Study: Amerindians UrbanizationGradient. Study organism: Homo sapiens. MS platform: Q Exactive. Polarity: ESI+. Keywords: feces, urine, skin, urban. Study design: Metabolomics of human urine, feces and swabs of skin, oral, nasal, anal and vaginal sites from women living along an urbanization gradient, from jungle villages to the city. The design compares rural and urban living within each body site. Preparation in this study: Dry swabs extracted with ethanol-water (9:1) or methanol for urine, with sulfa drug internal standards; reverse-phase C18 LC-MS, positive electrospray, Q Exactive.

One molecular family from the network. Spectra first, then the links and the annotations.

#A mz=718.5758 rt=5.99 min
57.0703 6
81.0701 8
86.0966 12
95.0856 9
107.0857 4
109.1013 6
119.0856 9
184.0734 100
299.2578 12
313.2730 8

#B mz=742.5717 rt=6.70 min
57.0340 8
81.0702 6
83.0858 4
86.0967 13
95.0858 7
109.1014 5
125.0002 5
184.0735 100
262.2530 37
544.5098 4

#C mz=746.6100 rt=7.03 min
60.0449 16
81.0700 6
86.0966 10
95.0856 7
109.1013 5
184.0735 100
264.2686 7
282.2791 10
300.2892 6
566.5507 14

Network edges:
B = A +C2 (23.9958)
C = A +C2H4 (28.0342)

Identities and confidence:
A: Lipid: PC O-32:1 (C40H80NO7P, [M+H]+).
B: Level 3: PC O-34:3 | C42H80NO7P | [M+H]+.
C: Lipid: PC O-34:1 (C42H84NO7P, [M+H]+).
